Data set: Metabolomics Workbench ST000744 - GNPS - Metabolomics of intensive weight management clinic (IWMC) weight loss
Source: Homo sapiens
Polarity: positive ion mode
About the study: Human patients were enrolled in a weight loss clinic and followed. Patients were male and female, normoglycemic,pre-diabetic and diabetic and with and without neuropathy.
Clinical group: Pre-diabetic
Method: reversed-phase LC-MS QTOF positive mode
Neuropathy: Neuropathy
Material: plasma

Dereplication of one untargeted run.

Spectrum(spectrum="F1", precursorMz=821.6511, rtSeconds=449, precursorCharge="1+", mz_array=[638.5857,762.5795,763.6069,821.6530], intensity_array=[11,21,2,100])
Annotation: Likely formula C46H91N2O6P ([M+Na]+, ion C46H91N2NaO6P+). Class: Sphingolipids. Confidence 0.99.
Peak assignments: 821.6530 C46H91N2NaO6P+ (precursor) | 762.5795 C43H82NNaO6P+ (C3H9N lost)

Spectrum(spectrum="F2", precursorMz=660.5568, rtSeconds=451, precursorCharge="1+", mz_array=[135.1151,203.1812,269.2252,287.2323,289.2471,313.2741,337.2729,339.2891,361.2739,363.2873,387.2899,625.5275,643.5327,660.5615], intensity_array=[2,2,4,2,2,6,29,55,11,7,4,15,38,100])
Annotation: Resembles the [M+NH4]+ spectrum of DG 38:3 (m/z 664.5875); the precursor differs by -H4. (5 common, 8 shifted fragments) Formula C41H70O5, [M+NH4]+. The formula is firmer than the structure.
Peak assignments: 660.5615 C41H74NO5+ (precursor) | 643.5327 C41H71O5+ (NH3 lost) | 363.2873 C23H39O3+ | 361.2739 C23H37O3+ | 339.2891 C21H39O3+ | 337.2729 C21H37O3+ | 269.2252 C20H29+

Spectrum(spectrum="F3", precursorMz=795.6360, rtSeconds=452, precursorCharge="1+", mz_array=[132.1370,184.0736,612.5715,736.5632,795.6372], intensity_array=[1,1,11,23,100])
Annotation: Likely formula C44H89N2O6P ([M+Na]+, ion C44H89N2NaO6P+). Class: Sphingolipids. Confidence 0.95.
Peak assignments: 795.6372 C44H89N2NaO6P+ (precursor) | 736.5632 C41H80NNaO6P+ (C3H9N lost)

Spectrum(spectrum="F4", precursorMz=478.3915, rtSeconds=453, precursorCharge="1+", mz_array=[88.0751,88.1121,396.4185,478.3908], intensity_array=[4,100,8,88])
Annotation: Ion formula C29H52NO4+; adduct and structure open. Confidence 0.97.
Peak assignments: 478.3908 C29H52NO4+ (precursor) | 88.1121 C5H14N+ | 88.0751 C4H10NO+

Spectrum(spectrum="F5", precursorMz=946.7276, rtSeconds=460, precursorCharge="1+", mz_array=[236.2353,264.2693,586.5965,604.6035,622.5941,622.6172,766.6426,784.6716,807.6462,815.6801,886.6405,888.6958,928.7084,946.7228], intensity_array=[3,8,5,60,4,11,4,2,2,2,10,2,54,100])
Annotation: Likely formula C52H99NO13 ([M+H]+, ion C52H100NO13+). Class: Sphingolipids. Confidence 0.98.
Peak assignments: 946.7228 C52H100NO13+ (precursor) | 928.7084 C52H98NO12+ (H2O lost) | 886.6405 C49H90O13+• | 766.6426 C42H88NO10+ | 604.6035 C40H78NO2+ | 264.2693 C18H34N+

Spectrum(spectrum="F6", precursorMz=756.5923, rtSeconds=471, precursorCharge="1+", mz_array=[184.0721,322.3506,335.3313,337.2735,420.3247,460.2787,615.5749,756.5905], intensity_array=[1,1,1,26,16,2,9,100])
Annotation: Likely formula C43H82NO7P ([M+H]+, ion C43H83NO7P+). Class: Glycerophospholipids. Confidence 0.99.
Peak assignments: 756.5905 C43H83NO7P+ (precursor) | 460.2787 C23H43NO6P+ | 420.3247 C22H47NO4P+ | 337.2735 C21H37O3+ | 335.3313 C23H43O+ | 184.0721 C5H15NO4P+

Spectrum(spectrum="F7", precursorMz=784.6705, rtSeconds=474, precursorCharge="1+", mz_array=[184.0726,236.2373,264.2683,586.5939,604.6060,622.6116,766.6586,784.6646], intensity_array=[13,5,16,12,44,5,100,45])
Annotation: Likely formula C46H89NO8 ([M+H]+, ion C46H90NO8+). Class: Sphingolipids. Confidence 1.00.
Peak assignments: 784.6646 C46H90NO8+ (precursor) | 766.6586 C46H88NO7+ (H2O lost) | 622.6116 C40H80NO3+ | 586.5939 C40H76NO+ | 264.2683 C18H34N+ | 236.2373 C16H30N+ | 184.0726 C9H12O4+•

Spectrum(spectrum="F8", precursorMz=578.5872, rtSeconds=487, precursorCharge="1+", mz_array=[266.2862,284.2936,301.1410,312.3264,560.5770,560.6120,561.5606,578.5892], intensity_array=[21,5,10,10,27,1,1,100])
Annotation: Ion formula C38H76NO2+; adduct and structure open. Confidence 1.00.
Ranked candidates for C38H75NO2 [M+H]+: N-[(E,2S,3R)-3-hydroxyoctadec-4-en-2-yl]icosanamide, CCCCCCCCCCCCCC=CC(O)C(C)NC(=O)CCCCCCCCCCCCCCCCCCC 30% | N-[(E,2R)-1-hydroxyoctadec-4-en-2-yl]icosanamide, CCCCCCCCCCCCCC=CCC(CO)NC(=O)CCCCCCCCCCCCCCCCCCC 5% | something else 65%
Peak assignments: 578.5892 C38H76NO2+ (precursor) | 561.5606 C38H73O2+ (NH3 lost) | 560.5770 C38H74NO+ (H2O lost) | 312.3264 C20H42NO+ | 284.2936 C18H38NO+

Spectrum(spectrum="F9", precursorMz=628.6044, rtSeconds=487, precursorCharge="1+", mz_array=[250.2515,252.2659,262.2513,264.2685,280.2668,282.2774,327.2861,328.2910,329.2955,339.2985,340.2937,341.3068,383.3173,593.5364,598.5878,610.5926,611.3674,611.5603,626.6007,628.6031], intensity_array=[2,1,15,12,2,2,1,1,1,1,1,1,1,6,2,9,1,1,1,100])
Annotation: Ion formula C42H78NO2+; adduct and structure open. Confidence 0.99.
Peak assignments: 628.6031 C42H78NO2+ (precursor) | 610.5926 C42H76NO+ (H2O lost) | 598.5878 C41H76NO+ (CH2O lost) | 282.2774 C18H36NO+ | 264.2685 C18H34N+ | 262.2513 C18H32N+ | 250.2515 C17H32N+

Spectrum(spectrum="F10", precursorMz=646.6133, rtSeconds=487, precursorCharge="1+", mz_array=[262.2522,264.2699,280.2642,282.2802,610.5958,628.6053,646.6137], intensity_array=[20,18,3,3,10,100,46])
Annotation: Ion formula C42H80NO3+; adduct and structure open. Class: Sphingolipids. Confidence 0.99.
Peak assignments: 646.6137 C42H80NO3+ (precursor) | 628.6053 C42H78NO2+ (H2O lost) | 264.2699 C18H34N+ | 262.2522 C18H32N+

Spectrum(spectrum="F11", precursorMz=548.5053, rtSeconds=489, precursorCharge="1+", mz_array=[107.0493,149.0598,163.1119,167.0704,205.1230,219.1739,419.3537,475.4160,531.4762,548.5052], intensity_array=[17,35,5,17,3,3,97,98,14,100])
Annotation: Ion formula C35H66NO3+; adduct and structure open. Confidence 1.00.
Peak assignments: 548.5052 C35H66NO3+ (precursor) | 531.4762 C35H63O3+ (NH3 lost) | 475.4160 C31H55O3+ (C4H11N lost) | 419.3537 C27H47O3+ | 167.0704 C9H11O3+ | 163.1119 C11H15O+ | 149.0598 C9H9O2+ | 107.0493 C7H7O+

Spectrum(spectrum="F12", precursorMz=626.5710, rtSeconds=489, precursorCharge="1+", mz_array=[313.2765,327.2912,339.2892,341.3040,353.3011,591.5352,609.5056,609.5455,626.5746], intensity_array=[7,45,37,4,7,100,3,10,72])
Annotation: Ion formula C38H76NO5+; adduct and structure open. Confidence 1.00.
Peak assignments: 626.5746 C38H76NO5+ (precursor) | 609.5455 C38H73O5+ (NH3 lost) | 591.5352 C38H71O4+ (H2O + NH3 lost) | 341.3040 C21H41O3+ | 339.2892 C21H39O3+ | 327.2912 C23H37N+•

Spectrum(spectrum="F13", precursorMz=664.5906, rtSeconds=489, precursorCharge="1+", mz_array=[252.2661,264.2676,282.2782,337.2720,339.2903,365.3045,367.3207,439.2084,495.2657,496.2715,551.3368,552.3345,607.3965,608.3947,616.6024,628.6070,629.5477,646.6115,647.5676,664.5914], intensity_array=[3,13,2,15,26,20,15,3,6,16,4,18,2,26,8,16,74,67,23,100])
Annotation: [M+NH4]+ of DG 38:3, C41H74O5 (rule-based lipid annotation).
Peak assignments: 664.5914 C41H78NO5+ (precursor) | 629.5477 C41H73O4+ (H2O + NH3 lost) | 367.3207 C23H43O3+ | 365.3045 C23H41O3+ | 339.2903 C21H39O3+ | 337.2720 C21H37O3+ | 264.2676 C18H34N+

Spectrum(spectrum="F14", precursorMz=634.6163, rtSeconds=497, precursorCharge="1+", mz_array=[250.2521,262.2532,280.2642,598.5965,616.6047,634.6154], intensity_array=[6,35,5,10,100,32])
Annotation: Likely formula C41H79NO3 ([M+H]+, ion C41H80NO3+). Confidence 0.99.
Peak assignments: 634.6154 C41H80NO3+ (precursor) | 616.6047 C41H78NO2+ (H2O lost) | 280.2642 C18H34NO+ | 262.2532 C18H32N+ | 250.2521 C17H32N+

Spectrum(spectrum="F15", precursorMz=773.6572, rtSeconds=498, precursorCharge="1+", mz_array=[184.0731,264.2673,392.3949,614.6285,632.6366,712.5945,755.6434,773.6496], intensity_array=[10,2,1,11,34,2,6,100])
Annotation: Ion formula C44H90N2O6P+; adduct and structure open. Class: Organic phosphoric acids and derivatives. Confidence 1.00.
Peak assignments: 773.6496 C44H90N2O6P+ (precursor) | 755.6434 C44H88N2O5P+ (H2O lost) | 712.5945 C42H83NO5P+ (C2H7NO lost) | 264.2673 C18H34N+ | 184.0731 C5H15NO4P+

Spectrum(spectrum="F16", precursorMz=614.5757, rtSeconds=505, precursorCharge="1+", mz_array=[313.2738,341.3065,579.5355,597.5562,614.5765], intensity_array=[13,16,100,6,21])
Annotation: Ion formula probably C37H76NO5+.
Peak assignments: 614.5765 C37H76NO5+ (precursor) | 579.5355 C37H71O4+ (H2O + NH3 lost) | 341.3065 C21H41O3+ | 313.2738 C19H37O3+

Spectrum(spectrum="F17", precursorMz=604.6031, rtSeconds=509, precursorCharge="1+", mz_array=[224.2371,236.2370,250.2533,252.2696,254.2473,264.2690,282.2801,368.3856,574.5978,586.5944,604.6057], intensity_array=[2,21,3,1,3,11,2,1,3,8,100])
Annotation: Ion formula C40H78NO2+; adduct and structure open. Class: Sphingolipids. Confidence 0.99.
Peak assignments: 604.6057 C40H78NO2+ (precursor) | 586.5944 C40H76NO+ (H2O lost) | 282.2801 C18H36NO+ | 264.2690 C18H34N+ | 254.2473 C16H32NO+ | 252.2696 C17H34N+ | 250.2533 C17H32N+ | 236.2370 C16H30N+ | 224.2371 C15H30N+

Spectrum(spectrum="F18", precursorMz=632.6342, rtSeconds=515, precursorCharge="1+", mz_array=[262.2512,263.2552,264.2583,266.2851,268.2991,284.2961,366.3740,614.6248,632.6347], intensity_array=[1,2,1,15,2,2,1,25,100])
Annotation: Ion formula C42H82NO2+; adduct and structure open. Confidence 1.00.
Peak assignments: 632.6347 C42H82NO2+ (precursor) | 614.6248 C42H80NO+ (H2O lost) | 366.3740 C24H48NO+ | 284.2961 C18H38NO+ | 268.2991 C18H38N+ | 266.2851 C18H36N+ | 262.2512 C18H32N+
